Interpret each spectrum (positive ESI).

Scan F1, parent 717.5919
1. mz:717.5906 | h:1000 | annotation:C40H82N2O6P+ (precursor)
2. mz:184.0729 | h:857 | annotation:C5H15NO4P+
3. mz:699.5837 | h:135 | annotation:C40H80N2O5P+ (loss of H2O)
4. mz:125.0000 | h:68 | annotation:C2H6O4P+
5. mz:715.2992 | h:48
6. mz:86.0980 | h:25
Annotation: sphingomyelin; SM 35:1;O2; C40H81N2O6P; [M+H]+. RT = 6.1 min

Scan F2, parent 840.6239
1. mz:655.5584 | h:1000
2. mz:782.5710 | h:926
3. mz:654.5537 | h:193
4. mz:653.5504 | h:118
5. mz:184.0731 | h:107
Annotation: Not annotated. RT = 6.1 min

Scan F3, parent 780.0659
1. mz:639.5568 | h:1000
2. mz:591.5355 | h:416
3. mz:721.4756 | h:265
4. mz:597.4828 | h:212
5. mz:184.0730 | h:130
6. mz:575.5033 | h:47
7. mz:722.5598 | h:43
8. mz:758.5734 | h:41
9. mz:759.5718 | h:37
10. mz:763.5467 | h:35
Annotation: No confident match or formula. RT = 6.2 min

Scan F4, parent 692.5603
1. mz:692.5564 | h:1000 | annotation:C38H79NO7P+ (precursor)
2. mz:184.0718 | h:473 | annotation:C5H15NO4P+
3. mz:551.4941 | h:190
4. mz:550.4902 | h:31
5. mz:549.4849 | h:21 | annotation:C35H65O4+
6. mz:124.9988 | h:20 | annotation:C2H6O4P+
7. mz:690.3483 | h:17
Annotation: Level 3: PC O-30:0 | C38H78NO7P | [M+H]+. RT = 6.2 min

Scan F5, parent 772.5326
1. mz:772.5352 | h:1000 | annotation:C45H75NO7P+ (precursor)
2. mz:385.2737 | h:275
3. mz:388.2612 | h:135
4. mz:631.5063 | h:113
5. mz:184.0725 | h:46 | annotation:C5H15NO4P+
6. mz:508.2849 | h:17 | annotation:C27H43NO6P+
7. mz:361.2745 | h:17 | annotation:C23H37O3+
8. mz:720.5558 | h:13
9. mz:412.2627 | h:11
10. mz:185.0751 | h:9
Annotation: Composition C45H75NO7P+; not identified further. Class: Glycerophospholipids. Confidence 1.00. RT = 6.2 min

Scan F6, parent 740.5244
1. mz:599.5018 | h:1000 | annotation:C39H67O4+
2. mz:740.5219 | h:322 | annotation:C41H75NO8P+ (precursor)
3. mz:313.2731 | h:228 | annotation:C19H37O3+
4. mz:330.2799 | h:50 | annotation:C22H36NO+
5. mz:601.1089 | h:44
6. mz:203.1793 | h:43 | annotation:C15H23+
7. mz:600.5247 | h:36
8. mz:367.2845 | h:32
9. mz:269.2259 | h:31
10. mz:239.2368 | h:29
Annotation: PE 36:4, C41H74NO8P, [M+H]+; phosphatidylethanolamine by its class-specific fragments. RT = 6.3 min

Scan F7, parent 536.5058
1. mz:518.4942 | h:1000 | annotation:C34H64NO2+ (loss of H2O)
2. mz:262.2532 | h:703 | annotation:C18H32N+
3. mz:536.5014 | h:250 | annotation:C34H66NO3+ (precursor)
4. mz:280.2629 | h:115 | annotation:C18H34NO+
5. mz:500.4814 | h:102 | annotation:C34H62NO+ (loss of 2 H2O)
6. mz:250.2528 | h:58 | annotation:C17H32N+
7. mz:488.4828 | h:25
Annotation: Ion C34H66NO3+, likely [M+H]+ of C34H65NO3; structure open. Confidence 1.00. RT = 6.3 min

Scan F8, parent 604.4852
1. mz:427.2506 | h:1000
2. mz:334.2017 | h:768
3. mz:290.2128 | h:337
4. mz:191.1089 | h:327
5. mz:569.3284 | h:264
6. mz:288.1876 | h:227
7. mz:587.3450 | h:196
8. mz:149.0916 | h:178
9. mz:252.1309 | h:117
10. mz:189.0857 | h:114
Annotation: No annotation. RT = 6.4 min

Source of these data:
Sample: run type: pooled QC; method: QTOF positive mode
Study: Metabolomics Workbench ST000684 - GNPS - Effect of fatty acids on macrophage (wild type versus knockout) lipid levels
